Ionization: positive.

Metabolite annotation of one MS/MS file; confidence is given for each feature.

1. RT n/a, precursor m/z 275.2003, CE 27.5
55.0550 15 C4H7+
67.0550 24 C5H7+
79.0548 24 C6H7+
81.0705 30 C6H9+
91.0547 47 C7H7+
93.0704 22 C7H9+
95.0859 14 C7H11+
105.0702 63 C8H9+
107.0858 16 C8H11+
119.0856 35 C9H11+
131.0855 15 C10H11+
133.1011 49 C10H13+
147.1166 24 C11H15+
275.2003 100 C18H27O2+ (precursor)
-> Ion formula C18H27O2+; adduct and structure open. Class: Fatty Acyls. (p = 1.00)

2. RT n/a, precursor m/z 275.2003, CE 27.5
55.0550 15 C4H7+
67.0549 17 C5H7+
79.0549 17 C6H7+
81.0704 20 C6H9+
91.0547 45 C7H7+
93.0704 17 C7H9+
105.0701 72 C8H9+
107.0858 13 C8H11+
119.0856 37 C9H11+
131.0855 15 C10H11+
133.1012 47 C10H13+
145.1011 18 C11H13+
147.1166 28 C11H15+
275.2003 100 C18H27O2+ (precursor)
-> Ion formula C18H27O2+; adduct and structure open. Class: Fatty Acyls. (p = 1.00)

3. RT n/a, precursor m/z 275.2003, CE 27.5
55.0550 10 C4H7+
67.0549 13 C5H7+
79.0548 15 C6H7+
81.0705 15 C6H9+
91.0546 34 C7H7+
93.0703 15 C7H9+
105.0702 52 C8H9+
119.0856 40 C9H11+
131.0855 14 C10H11+
133.1011 25 C10H13+
145.1010 11 C11H13+
147.1166 24 C11H15+
159.1168 13 C12H15+
275.2003 100 C18H27O2+ (precursor)
-> Ion formula C18H27O2+; adduct and structure open. Class: Fatty Acyls. (p = 1.00)

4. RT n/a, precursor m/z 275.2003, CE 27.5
55.0551 13 C4H7+
67.0550 15 C5H7+
79.0549 13 C6H7+
81.0705 14 C6H9+
91.0547 37 C7H7+
93.0704 14 C7H9+
105.0702 55 C8H9+
119.0857 38 C9H11+
131.0855 13 C10H11+
133.1011 28 C10H13+
145.1011 14 C11H13+
147.1167 27 C11H15+
159.1166 11 C12H15+
275.2003 100 C18H27O2+ (precursor)
-> Ion formula C18H27O2+; adduct and structure open. Class: Fatty Acyls. (p = 1.00)

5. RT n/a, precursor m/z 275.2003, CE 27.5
55.0551 12 C4H7+
67.0550 14 C5H7+
79.0548 15 C6H7+
81.0705 16 C6H9+
91.0547 39 C7H7+
93.0704 14 C7H9+
95.0860 10 C7H11+
105.0702 54 C8H9+
119.0857 32 C9H11+
131.0855 10 C10H11+
133.1011 32 C10H13+
145.1012 12 C11H13+
147.1167 23 C11H15+
275.2003 100 C18H27O2+ (precursor)
-> Ion formula C18H27O2+; adduct and structure open. Class: Fatty Acyls. (p = 1.00)

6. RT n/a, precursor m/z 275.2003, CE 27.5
55.0550 14 C4H7+
67.0549 13 C5H7+
79.0548 15 C6H7+
81.0705 14 C6H9+
91.0547 39 C7H7+
93.0703 14 C7H9+
105.0701 62 C8H9+
119.0856 35 C9H11+
131.0856 14 C10H11+
133.1011 33 C10H13+
145.1010 15 C11H13+
147.1166 30 C11H15+
159.1168 12 C12H15+
275.2002 100 C18H27O2+ (precursor)
-> Ion formula C18H27O2+; adduct and structure open. Class: Fatty Acyls. (p = 1.00)

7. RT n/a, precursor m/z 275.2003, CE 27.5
55.0551 14 C4H7+
67.0549 17 C5H7+
79.0548 20 C6H7+
81.0704 24 C6H9+
91.0547 50 C7H7+
93.0703 17 C7H9+
105.0701 69 C8H9+
107.0857 13 C8H11+
119.0856 37 C9H11+
131.0855 17 C10H11+
133.1011 45 C10H13+
145.1011 14 C11H13+
147.1165 23 C11H15+
275.2003 100 C18H27O2+ (precursor)
-> Ion formula C18H27O2+; adduct and structure open. Class: Fatty Acyls. (p = 1.00)

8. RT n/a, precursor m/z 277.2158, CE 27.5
55.0551 16 C4H7+
67.0550 30 C5H7+
69.0706 15 C5H9+
79.0548 72 C6H7+
81.0705 29 C6H9+
91.0547 27 C7H7+
93.0703 100 C7H9+
95.0859 21 C7H11+
105.0703 15 C8H9+
107.0858 50 C8H11+
121.1013 45 C9H13+
135.1168 46 C10H15+
149.1324 24 C11H17+
277.2159 61 C18H29O2+ (precursor)
-> Ion formula C18H29O2+; adduct and structure open. Class: Fatty Acyls. (p = 1.00)

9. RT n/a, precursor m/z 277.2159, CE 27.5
67.0550 40 C5H7+
81.0704 74 C6H9+
93.0704 81 C7H9+
95.0859 46 C7H11+
105.0701 39 C8H9+
107.0858 58 C8H11+
109.1015 54 C8H13+
119.0856 38 C9H11+
121.1013 71 C9H13+
133.1011 40 C10H13+
135.1168 46 C10H15+
149.0232 60
151.1115 52 C10H15O+
277.2157 100 C18H29O2+ (precursor)
-> Ion formula C18H29O2+; adduct and structure open. (p = 1.00)

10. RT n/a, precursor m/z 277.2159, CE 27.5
55.0550 21 C4H7+
67.0549 35 C5H7+
69.0706 17 C5H9+
79.0548 70 C6H7+
81.0705 41 C6H9+
91.0547 29 C7H7+
93.0703 100 C7H9+
95.0859 35 C7H11+
105.0702 20 C8H9+
107.0858 51 C8H11+
121.1013 48 C9H13+
135.1167 47 C10H15+
149.1324 25 C11H17+
277.2160 90 C18H29O2+ (precursor)
-> Ion formula C18H29O2+; adduct and structure open. (p = 1.00)

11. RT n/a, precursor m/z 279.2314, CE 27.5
55.0550 11 C4H7+
67.0550 97 C5H7+
69.0707 10 C5H9+
79.0548 17 C6H7+
81.0705 100 C6H9+
93.0703 14 C7H9+
95.0859 81 C7H11+
107.0858 10 C8H11+
109.1014 45 C8H13+
121.1013 8 C9H13+
123.1169 24 C9H15+
137.1322 10 C10H17+
149.0232 29
279.2314 31 C18H31O2+ (precursor)
-> Ion formula C18H31O2+; adduct and structure open. Class: Fatty Acyls. (p = 1.00)

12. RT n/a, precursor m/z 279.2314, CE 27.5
55.0550 10 C4H7+
67.0549 95 C5H7+
69.0706 10 C5H9+
79.0548 15 C6H7+
81.0704 100 C6H9+
93.0703 14 C7H9+
95.0859 82 C7H11+
107.0858 11 C8H11+
109.1014 44 C8H13+
121.1012 10 C9H13+
123.1169 21 C9H15+
137.1322 10 C10H17+
149.0231 44
279.2321 34 C18H31O2+ (precursor)
-> Ion formula C18H31O2+; adduct and structure open. Class: Fatty Acyls. (p = 1.00)

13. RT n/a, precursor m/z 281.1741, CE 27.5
55.0550 34 C4H7+
67.0549 88 C5H7+
79.0548 100 C6H7+
81.0704 73 C6H9+
83.0497 37 C5H7O+
91.0546 76 C7H7+
93.0703 74 C7H9+
95.0496 32 C6H7O+
95.0859 44 C7H11+
105.0701 50 C8H9+
119.0856 32 C9H11+
147.1167 38 C11H15+
171.1166 32 C13H15+
281.1744 35 C16H25O4+ (precursor)
-> Ion formula C16H25O4+; adduct and structure open. (p = 1.00)

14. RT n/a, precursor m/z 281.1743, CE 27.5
55.0550 33 C4H7+
67.0549 82 C5H7+
79.0548 100 C6H7+
81.0704 63 C6H9+
83.0497 34 C5H7O+
91.0547 73 C7H7+
93.0703 70 C7H9+
95.0495 27 C6H7O+
95.0859 45 C7H11+
105.0701 53 C8H9+
119.0856 32 C9H11+
147.1167 38 C11H15+
171.1166 28 C13H15+
281.1743 30 C16H25O4+ (precursor)
-> Ion formula C16H25O4+; adduct and structure open. (p = 1.00)

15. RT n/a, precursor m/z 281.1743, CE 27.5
55.0550 38 C4H7+
57.0342 31 C3H5O+
67.0549 90 C5H7+
79.0548 100 C6H7+
81.0704 73 C6H9+
83.0497 40 C5H7O+
91.0546 71 C7H7+
93.0703 84 C7H9+
95.0495 30 C6H7O+
95.0859 44 C7H11+
105.0701 49 C8H9+
119.0856 36 C9H11+
147.1165 42 C11H15+
281.1743 34 C16H25O4+ (precursor)
-> Ion formula C16H25O4+; adduct and structure open. (p = 1.00)

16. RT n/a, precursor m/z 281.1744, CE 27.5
55.0550 36 C4H7+
57.0343 29 C3H5O+
67.0550 88 C5H7+
79.0548 100 C6H7+
81.0705 67 C6H9+
83.0497 38 C5H7O+
91.0547 69 C7H7+
93.0703 71 C7H9+
95.0496 27 C6H7O+
95.0860 44 C7H11+
105.0701 49 C8H9+
119.0856 36 C9H11+
147.1167 37 C11H15+
281.1742 39 C16H25O4+ (precursor)
-> Ion formula C16H25O4+; adduct and structure open. (p = 1.00)

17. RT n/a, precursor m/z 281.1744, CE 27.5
55.0550 42 C4H7+
67.0549 96 C5H7+
79.0548 100 C6H7+
81.0705 76 C6H9+
83.0497 36 C5H7O+
91.0547 73 C7H7+
93.0703 74 C7H9+
95.0496 31 C6H7O+
95.0859 54 C7H11+
105.0702 60 C8H9+
107.0858 29 C8H11+
119.0857 34 C9H11+
147.1166 40 C11H15+
281.1728 37 C16H25O4+ (precursor)
-> Ion formula C16H25O4+; adduct and structure open. (p = 1.00)

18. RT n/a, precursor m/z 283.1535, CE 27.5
67.0549 29 C5H7+
79.0548 38 C6H7+
81.0705 32 C6H9+
93.0703 47 C7H9+
95.0859 42 C7H11+
107.0858 33 C8H11+
119.0857 18 C9H11+
121.1012 23 C9H13+
135.1168 56 C10H15+
145.1011 41 C11H13+
163.1115 75 C11H15O+
181.1223 17 C11H17O2+
227.1274 100 C12H19O4+
283.1528 39 C15H23O5+ (precursor)
-> C15H23O5+; most likely C15H22O5 as [M+H]+. No structure assigned. (p = 0.81)

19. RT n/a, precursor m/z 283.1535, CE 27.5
55.0550 16 C4H7+
57.0343 16 C3H5O+
67.0549 23 C5H7+
79.0547 37 C6H7+
81.0704 25 C6H9+
93.0703 54 C7H9+
95.0859 45 C7H11+
107.0858 37 C8H11+
135.1167 59 C10H15+
145.1010 36 C11H13+
163.1116 78 C11H15O+
181.1223 19 C11H17O2+
227.1274 100 C12H19O4+
283.1528 24 C15H23O5+ (precursor)
-> C15H23O5+; most likely C15H22O5 as [M+H]+. No structure assigned. (p = 0.81)

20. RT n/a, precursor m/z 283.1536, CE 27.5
67.0549 23 C5H7+
79.0548 33 C6H7+
81.0705 24 C6H9+
93.0703 48 C7H9+
95.0860 41 C7H11+
107.0857 33 C8H11+
119.0856 16 C9H11+
121.1012 19 C9H13+
135.1167 55 C10H15+
145.1011 35 C11H13+
163.1116 78 C11H15O+
181.1220 18 C11H17O2+
227.1274 100 C12H19O4+
283.1535 25 C15H23O5+ (precursor)
-> C15H23O5+; most likely C15H22O5 as [M+H]+. No structure assigned. (p = 0.81)

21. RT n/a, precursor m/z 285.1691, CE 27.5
57.0342 21 C3H5O+
67.0549 34 C5H7+
69.0706 19 C5H9+
79.0548 20 C6H7+
81.0704 100 C6H9+
91.0547 28 C7H7+
95.0859 20 C7H11+
105.0701 38 C8H9+
119.0856 30 C9H11+
121.1012 23 C9H13+
123.1169 31 C9H15+
147.1166 73 C11H15+
165.1272 36 C11H17O+
285.1692 40 C15H25O5+ (precursor)
-> Ion formula C15H25O5+; adduct and structure open. (p = 0.99)

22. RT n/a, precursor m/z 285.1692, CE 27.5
55.0551 21 C4H7+
57.0343 24 C3H5O+
67.0550 36 C5H7+
79.0548 22 C6H7+
81.0705 100 C6H9+
91.0547 28 C7H7+
95.0860 25 C7H11+
105.0702 44 C8H9+
119.0857 27 C9H11+
121.1011 22 C9H13+
123.1169 33 C9H15+
147.1167 80 C11H15+
165.1274 40 C11H17O+
285.1682 39 C15H25O5+ (precursor)
-> Ion formula C15H25O5+; adduct and structure open. (p = 0.99)

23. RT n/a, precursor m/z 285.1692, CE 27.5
57.0343 21 C3H5O+
67.0550 38 C5H7+
69.0706 19 C5H9+
79.0548 25 C6H7+
81.0705 100 C6H9+
91.0547 29 C7H7+
95.0860 23 C7H11+
105.0702 43 C8H9+
119.0856 32 C9H11+
121.1013 20 C9H13+
123.1170 31 C9H15+
147.1167 73 C11H15+
165.1273 40 C11H17O+
285.1692 38 C15H25O5+ (precursor)
-> Ion formula C15H25O5+; adduct and structure open. (p = 0.99)

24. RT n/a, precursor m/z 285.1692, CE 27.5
57.0343 26 C3H5O+
67.0549 34 C5H7+
69.0706 19 C5H9+
79.0548 22 C6H7+
81.0704 100 C6H9+
91.0546 28 C7H7+
95.0858 21 C7H11+
105.0702 36 C8H9+
119.0857 28 C9H11+
121.1012 21 C9H13+
123.1169 32 C9H15+
147.1167 77 C11H15+
165.1273 39 C11H17O+
285.1692 37 C15H25O5+ (precursor)
-> Ion formula C15H25O5+; adduct and structure open. (p = 0.99)

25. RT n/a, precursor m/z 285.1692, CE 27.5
57.0343 23 C3H5O+
67.0549 34 C5H7+
69.0705 19 C5H9+
79.0548 23 C6H7+
81.0704 100 C6H9+
91.0547 28 C7H7+
95.0859 22 C7H11+
105.0701 41 C8H9+
119.0856 31 C9H11+
121.1013 24 C9H13+
123.1168 33 C9H15+
147.1166 91 C11H15+
165.1273 43 C11H17O+
285.1691 46 C15H25O5+ (precursor)
-> Ion formula C15H25O5+; adduct and structure open. (p = 0.99)

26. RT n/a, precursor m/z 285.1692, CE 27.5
55.0550 19 C4H7+
57.0343 23 C3H5O+
67.0549 35 C5H7+
79.0548 21 C6H7+
81.0704 100 C6H9+
91.0546 28 C7H7+
95.0860 23 C7H11+
105.0701 37 C8H9+
119.0856 31 C9H11+
121.1013 21 C9H13+
123.1169 29 C9H15+
147.1166 75 C11H15+
165.1273 35 C11H17O+
285.1692 34 C15H25O5+ (precursor)
-> Ion formula C15H25O5+; adduct and structure open. (p = 0.99)

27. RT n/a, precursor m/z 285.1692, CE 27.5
57.0343 26 C3H5O+
67.0549 40 C5H7+
79.0548 26 C6H7+
81.0341 34 C5H5O+
81.0705 100 C6H9+
91.0547 36 C7H7+
105.0702 44 C8H9+
119.0857 36 C9H11+
121.1012 24 C9H13+
123.1169 30 C9H15+
147.1166 77 C11H15+
165.1273 42 C11H17O+
193.1220 24 C12H17O2+
285.1693 46 C15H25O5+ (precursor)
-> Ion formula C15H25O5+; adduct and structure open. (p = 0.99)

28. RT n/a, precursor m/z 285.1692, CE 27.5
67.0549 12 C5H7+
81.0340 30 C5H5O+
81.0704 27 C6H9+
91.0546 14 C7H7+
105.0701 15 C8H9+
121.0648 15 C8H9O+
137.0231 100 C7H5O3+
147.1165 21 C11H15+
193.1222 15 C12H17O2+
197.0595 15
225.0543 70
229.0857 34
252.0415 16
270.0518 14
-> Ion formula C15H25O5+; adduct and structure open. (p = 0.91)

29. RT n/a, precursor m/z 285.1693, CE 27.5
57.0343 35 C3H5O+
67.0549 29 C5H7+
79.0548 28 C6H7+
81.0340 100 C5H5O+
81.0704 43 C6H9+
83.0861 33 C6H11+
85.0289 58 C4H5O2+
91.0546 33 C7H7+
95.0496 40 C6H7O+
105.0701 35 C8H9+
147.1166 26 C11H15+
193.1221 84 C12H17O2+
211.1325 58 C12H19O3+
285.1677 42 C15H25O5+ (precursor)
-> C15H25O5+; most likely C15H24O5 as [M+H]+. No structure assigned. Class: Fatty Acyls. (p = 0.73).
Possible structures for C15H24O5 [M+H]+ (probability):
- 11% O=C(CCCCCCCc1ccco1)OCC(O)CO (in silico)
- 10% CCC=CCC1C(=O)CCC1CC(=O)OCC(O)CO
- 79% something else

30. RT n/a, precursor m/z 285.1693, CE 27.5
57.0343 36 C3H5O+
67.0550 37 C5H7+
79.0548 27 C6H7+
81.0341 100 C5H5O+
81.0704 43 C6H9+
83.0861 31 C6H11+
85.0289 59 C4H5O2+
91.0546 34 C7H7+
95.0495 41 C6H7O+
105.0701 35 C8H9+
119.0855 29 C9H11+
193.1221 90 C12H17O2+
211.1324 60 C12H19O3+
285.1689 45 C15H25O5+ (precursor)
-> C15H25O5+; most likely C15H24O5 as [M+H]+. No structure assigned. Class: Fatty Acyls. (p = 0.73).
Possible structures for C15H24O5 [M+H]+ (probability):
- 11% O=C(CCCCCCCc1ccco1)OCC(O)CO (in silico)
- 10% CCC=CCC1C(=O)CCC1CC(=O)OCC(O)CO
- 79% something else

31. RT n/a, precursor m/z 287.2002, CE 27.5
81.0705 28 C6H9+
105.0702 36 C8H9+
107.0859 38 C8H11+
119.0857 38 C9H11+
121.1012 29 C9H13+
131.0855 32 C10H11+
145.1011 36 C11H13+
153.0181 30
157.1012 36 C12H13+
159.1168 31 C12H15+
171.1168 30 C13H15+
173.1324 41 C13H17+
269.1899 61 C19H25O+
287.2002 100 C19H27O2+ (precursor)
-> Ion formula C19H27O2+; adduct and structure open. (p = 1.00)

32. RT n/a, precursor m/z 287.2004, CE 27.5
81.0705 31 C6H9+
93.0703 33 C7H9+
95.0859 40 C7H11+
105.0702 38 C8H9+
107.0857 28 C8H11+
119.0856 36 C9H11+
143.0853 24 C11H11+
145.1008 28 C11H13+
157.1010 25 C12H13+
171.1166 26 C13H15+
185.1321 23 C14H17+
241.1945 36 C18H25+
269.1896 31 C19H25O+
287.2003 100 C19H27O2+ (precursor)
-> Ion formula C19H27O2+; adduct and structure open. (p = 1.00)

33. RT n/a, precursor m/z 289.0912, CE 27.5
67.0549 2
69.0707 4 C5H9+
79.0548 5 C6H7+
85.0290 5 C4H5O2+
97.0652 31 C6H9O+
123.0441 4
127.0390 100 C6H7O3+
147.0441 5 C9H7O2+
163.0392 3
165.0548 4 C9H9O3+
175.0391 3
193.0497 6 C10H9O4+
203.0337 15 C11H7O4+
245.0808 12
-> Ion formula C12H17O8+; adduct and structure open. (p = 1.00)
